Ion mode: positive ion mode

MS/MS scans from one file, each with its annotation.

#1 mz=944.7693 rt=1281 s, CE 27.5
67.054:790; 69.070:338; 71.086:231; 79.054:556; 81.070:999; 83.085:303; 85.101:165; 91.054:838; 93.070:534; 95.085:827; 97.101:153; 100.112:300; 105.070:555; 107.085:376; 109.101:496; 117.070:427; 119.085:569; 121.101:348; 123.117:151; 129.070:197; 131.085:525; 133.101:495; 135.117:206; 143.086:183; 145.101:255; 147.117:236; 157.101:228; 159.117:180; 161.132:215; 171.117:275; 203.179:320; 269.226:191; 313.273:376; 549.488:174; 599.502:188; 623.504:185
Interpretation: Ion formula C61H102NO6+; adduct and structure open.
Peak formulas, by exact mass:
m/z 623.504 C41H67O4+
m/z 599.502 C39H67O4+
m/z 549.488 C35H65O4+
m/z 313.273 C19H37O3+
m/z 269.226 C20H29+
m/z 203.179 C15H23+
m/z 171.117 C13H15+
m/z 161.132 C12H17+
m/z 159.117 C12H15+
m/z 157.101 C12H13+
m/z 147.117 C11H15+
m/z 145.101 C11H13+
m/z 143.086 C11H11+
m/z 135.117 C10H15+
m/z 133.101 C10H13+
m/z 131.085 C10H11+
m/z 129.070 C10H9+
m/z 119.085 C9H11+
m/z 117.070 C9H9+
m/z 109.101 C8H13+
m/z 107.085 C8H11+
m/z 105.070 C8H9+
m/z 97.101 C7H13+
m/z 95.085 C7H11+
m/z 93.070 C7H9+
m/z 91.054 C7H7+
m/z 85.101 C6H13+
m/z 83.085 C6H11+
m/z 81.070 C6H9+
m/z 79.054 C6H7+
m/z 71.086 C5H11+
m/z 69.070 C5H9+
m/z 67.054 C5H7+

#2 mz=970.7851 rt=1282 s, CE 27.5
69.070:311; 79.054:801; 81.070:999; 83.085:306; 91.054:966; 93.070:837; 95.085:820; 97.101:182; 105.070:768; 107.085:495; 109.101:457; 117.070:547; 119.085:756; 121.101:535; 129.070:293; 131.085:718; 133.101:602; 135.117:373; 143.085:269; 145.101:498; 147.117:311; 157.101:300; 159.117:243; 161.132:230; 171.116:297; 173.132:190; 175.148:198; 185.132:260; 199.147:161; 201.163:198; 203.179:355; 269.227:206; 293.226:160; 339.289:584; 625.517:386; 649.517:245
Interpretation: Best ion formula, uncertain: C63H104NO6+.
Peak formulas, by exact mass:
m/z 649.517 C43H69O4+
m/z 625.517 C41H69O4+
m/z 339.289 C21H39O3+
m/z 293.226 C22H29+
m/z 269.227 C20H29+
m/z 203.179 C15H23+
m/z 201.163 C15H21+
m/z 199.147 C15H19+
m/z 185.132 C14H17+
m/z 175.148 C13H19+
m/z 173.132 C13H17+
m/z 171.116 C13H15+
m/z 161.132 C12H17+
m/z 159.117 C12H15+
m/z 157.101 C12H13+
m/z 147.117 C11H15+
m/z 145.101 C11H13+
m/z 143.085 C11H11+
m/z 135.117 C10H15+
m/z 133.101 C10H13+
m/z 131.085 C10H11+
m/z 129.070 C10H9+
m/z 119.085 C9H11+
m/z 117.070 C9H9+
m/z 109.101 C8H13+
m/z 107.085 C8H11+
m/z 105.070 C8H9+
m/z 97.101 C7H13+
m/z 95.085 C7H11+
m/z 93.070 C7H9+
m/z 91.054 C7H7+
m/z 83.085 C6H11+
m/z 81.070 C6H9+
m/z 79.054 C6H7+
m/z 69.070 C5H9+

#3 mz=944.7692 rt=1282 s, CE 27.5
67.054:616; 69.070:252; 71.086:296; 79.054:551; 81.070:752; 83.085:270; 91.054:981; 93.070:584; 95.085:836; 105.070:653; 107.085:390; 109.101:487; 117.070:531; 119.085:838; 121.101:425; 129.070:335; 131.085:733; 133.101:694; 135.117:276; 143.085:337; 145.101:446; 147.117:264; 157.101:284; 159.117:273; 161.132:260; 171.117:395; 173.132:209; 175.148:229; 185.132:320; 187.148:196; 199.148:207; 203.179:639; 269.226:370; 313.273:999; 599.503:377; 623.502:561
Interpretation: Ion formula C61H102NO6+; adduct and structure open.
Peak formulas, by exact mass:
m/z 623.502 C41H67O4+
m/z 599.503 C39H67O4+
m/z 313.273 C19H37O3+
m/z 269.226 C20H29+
m/z 203.179 C15H23+
m/z 199.148 C15H19+
m/z 187.148 C14H19+
m/z 185.132 C14H17+
m/z 175.148 C13H19+
m/z 173.132 C13H17+
m/z 171.117 C13H15+
m/z 161.132 C12H17+
m/z 159.117 C12H15+
m/z 157.101 C12H13+
m/z 147.117 C11H15+
m/z 145.101 C11H13+
m/z 143.085 C11H11+
m/z 135.117 C10H15+
m/z 133.101 C10H13+
m/z 131.085 C10H11+
m/z 129.070 C10H9+
m/z 119.085 C9H11+
m/z 117.070 C9H9+
m/z 109.101 C8H13+
m/z 107.085 C8H11+
m/z 105.070 C8H9+
m/z 95.085 C7H11+
m/z 93.070 C7H9+
m/z 91.054 C7H7+
m/z 83.085 C6H11+
m/z 81.070 C6H9+
m/z 79.054 C6H7+
m/z 71.086 C5H11+
m/z 69.070 C5H9+
m/z 67.054 C5H7+

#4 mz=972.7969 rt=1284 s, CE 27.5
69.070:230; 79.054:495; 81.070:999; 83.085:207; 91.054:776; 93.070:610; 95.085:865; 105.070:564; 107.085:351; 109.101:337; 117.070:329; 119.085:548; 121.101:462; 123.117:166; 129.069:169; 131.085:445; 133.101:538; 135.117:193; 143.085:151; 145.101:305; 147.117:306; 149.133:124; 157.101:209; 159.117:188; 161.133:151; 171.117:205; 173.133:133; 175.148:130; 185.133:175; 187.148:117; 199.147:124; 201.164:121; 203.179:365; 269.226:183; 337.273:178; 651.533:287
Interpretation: Best ion formula, uncertain: C63H106NO6+.
Peak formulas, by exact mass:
m/z 651.533 C43H71O4+
m/z 337.273 C21H37O3+
m/z 269.226 C20H29+
m/z 203.179 C15H23+
m/z 201.164 C15H21+
m/z 199.147 C15H19+
m/z 187.148 C14H19+
m/z 185.133 C14H17+
m/z 175.148 C13H19+
m/z 173.133 C13H17+
m/z 171.117 C13H15+
m/z 161.133 C12H17+
m/z 159.117 C12H15+
m/z 157.101 C12H13+
m/z 149.133 C11H17+
m/z 147.117 C11H15+
m/z 145.101 C11H13+
m/z 143.085 C11H11+
m/z 135.117 C10H15+
m/z 133.101 C10H13+
m/z 131.085 C10H11+
m/z 129.069 C10H9+
m/z 119.085 C9H11+
m/z 117.070 C9H9+
m/z 109.101 C8H13+
m/z 107.085 C8H11+
m/z 105.070 C8H9+
m/z 95.085 C7H11+
m/z 93.070 C7H9+
m/z 91.054 C7H7+
m/z 83.085 C6H11+
m/z 81.070 C6H9+
m/z 79.054 C6H7+
m/z 69.070 C5H9+

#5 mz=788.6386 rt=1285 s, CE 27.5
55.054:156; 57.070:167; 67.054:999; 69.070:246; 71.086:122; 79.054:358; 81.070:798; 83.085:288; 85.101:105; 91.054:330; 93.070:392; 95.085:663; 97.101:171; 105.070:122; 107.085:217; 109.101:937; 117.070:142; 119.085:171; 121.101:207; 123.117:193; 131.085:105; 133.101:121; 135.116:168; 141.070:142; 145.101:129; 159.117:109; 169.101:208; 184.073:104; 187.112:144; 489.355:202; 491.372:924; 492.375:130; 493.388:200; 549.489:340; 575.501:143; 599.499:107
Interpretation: Ion formula C48H86NO7+; adduct and structure open.
Peak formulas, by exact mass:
m/z 575.501 C37H67O4+
m/z 549.489 C38H63NO+•
m/z 493.388 C30H53O5+
m/z 491.372 C30H51O5+
m/z 187.112 C13H15O+
m/z 169.101 C13H13+
m/z 159.117 C12H15+
m/z 145.101 C11H13+
m/z 141.070 C11H9+
m/z 135.116 C10H15+
m/z 133.101 C10H13+
m/z 131.085 C10H11+
m/z 119.085 C9H11+
m/z 117.070 C9H9+
m/z 109.101 C8H13+
m/z 107.085 C8H11+
m/z 105.070 C8H9+
m/z 97.101 C7H13+
m/z 95.085 C7H11+
m/z 93.070 C7H9+
m/z 91.054 C7H7+
m/z 85.101 C6H13+
m/z 83.085 C6H11+
m/z 81.070 C6H9+
m/z 79.054 C6H7+
m/z 71.086 C5H11+
m/z 69.070 C5H9+
m/z 67.054 C5H7+
m/z 57.070 C4H9+
m/z 55.054 C4H7+

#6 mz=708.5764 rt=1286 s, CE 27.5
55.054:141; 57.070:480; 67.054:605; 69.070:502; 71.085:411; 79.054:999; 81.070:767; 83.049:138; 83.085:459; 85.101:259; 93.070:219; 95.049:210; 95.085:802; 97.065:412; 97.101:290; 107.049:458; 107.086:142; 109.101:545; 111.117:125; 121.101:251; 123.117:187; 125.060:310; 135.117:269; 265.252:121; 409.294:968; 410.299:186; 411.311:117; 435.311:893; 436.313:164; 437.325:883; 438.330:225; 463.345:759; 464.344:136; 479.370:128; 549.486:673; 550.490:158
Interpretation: C42H78NO7+; most likely C42H74O7 as [M+NH4]+. No structure assigned.
Peak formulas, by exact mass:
m/z 549.486 C35H65O4+ (loss of C7H13NO3)
m/z 437.325 C26H45O5+
m/z 435.311 C26H43O5+
m/z 411.311 C24H43O5+
m/z 409.294 C24H41O5+
m/z 265.252 C18H33O+
m/z 135.117 C10H15+
m/z 125.060 C7H9O2+
m/z 111.117 C8H15+
m/z 109.101 C8H13+
m/z 107.086 C8H11+
m/z 107.049 C7H7O+
m/z 97.101 C7H13+
m/z 97.065 C6H9O+
m/z 95.085 C7H11+
m/z 95.049 C6H7O+
m/z 93.070 C7H9+
m/z 85.101 C6H13+
m/z 83.085 C6H11+
m/z 83.049 C5H7O+
m/z 81.070 C6H9+
m/z 79.054 C6H7+
m/z 71.085 C5H11+
m/z 69.070 C5H9+
m/z 67.054 C5H7+
m/z 57.070 C4H9+
m/z 55.054 C4H7+

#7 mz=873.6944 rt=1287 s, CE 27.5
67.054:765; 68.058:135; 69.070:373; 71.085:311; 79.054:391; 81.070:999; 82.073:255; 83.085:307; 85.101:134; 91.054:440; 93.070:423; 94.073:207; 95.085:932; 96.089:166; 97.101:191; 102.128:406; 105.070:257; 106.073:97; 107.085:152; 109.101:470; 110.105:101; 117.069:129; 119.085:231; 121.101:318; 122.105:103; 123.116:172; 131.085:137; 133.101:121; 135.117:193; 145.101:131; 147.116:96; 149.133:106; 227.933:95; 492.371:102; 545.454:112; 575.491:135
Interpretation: Best ion formula, uncertain: C55H94NaO6+.
Peak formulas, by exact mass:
m/z 149.133 C11H17+
m/z 147.116 C11H15+
m/z 145.101 C11H13+
m/z 135.117 C10H15+
m/z 133.101 C10H13+
m/z 131.085 C10H11+
m/z 119.085 C9H11+
m/z 117.069 C9H9+
m/z 109.101 C8H13+
m/z 107.085 C8H11+
m/z 105.070 C8H9+
m/z 97.101 C7H13+
m/z 95.085 C7H11+
m/z 93.070 C7H9+
m/z 91.054 C7H7+
m/z 85.101 C6H13+
m/z 83.085 C6H11+
m/z 81.070 C6H9+
m/z 79.054 C6H7+
m/z 71.085 C5H11+
m/z 69.070 C5H9+
m/z 67.054 C5H7+

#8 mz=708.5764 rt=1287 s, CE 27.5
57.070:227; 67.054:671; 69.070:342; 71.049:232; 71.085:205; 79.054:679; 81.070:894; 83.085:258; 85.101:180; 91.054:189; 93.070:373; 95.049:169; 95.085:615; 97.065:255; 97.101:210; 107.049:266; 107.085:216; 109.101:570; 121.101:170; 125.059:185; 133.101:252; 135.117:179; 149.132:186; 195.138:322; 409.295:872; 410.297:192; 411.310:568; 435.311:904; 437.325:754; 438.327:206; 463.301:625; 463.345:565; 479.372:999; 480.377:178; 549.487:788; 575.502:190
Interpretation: C42H78NO7+; most likely C42H74O7 as [M+NH4]+. No structure assigned.
Peak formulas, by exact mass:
m/z 575.502 C37H67O4+ (loss of C5H11NO3)
m/z 549.487 C35H65O4+ (loss of C7H13NO3)
m/z 479.372 C29H51O5+
m/z 437.325 C26H45O5+
m/z 435.311 C26H43O5+
m/z 411.310 C24H43O5+
m/z 409.295 C24H41O5+
m/z 195.138 C12H19O2+
m/z 149.132 C11H17+
m/z 135.117 C10H15+
m/z 133.101 C10H13+
m/z 125.059 C7H9O2+
m/z 109.101 C8H13+
m/z 107.085 C8H11+
m/z 107.049 C7H7O+
m/z 97.101 C7H13+
m/z 97.065 C6H9O+
m/z 95.085 C7H11+
m/z 95.049 C6H7O+
m/z 93.070 C7H9+
m/z 91.054 C7H7+
m/z 85.101 C6H13+
m/z 83.085 C6H11+
m/z 81.070 C6H9+
m/z 79.054 C6H7+
m/z 71.085 C5H11+
m/z 71.049 C4H7O+
m/z 69.070 C5H9+
m/z 67.054 C5H7+
m/z 57.070 C4H9+
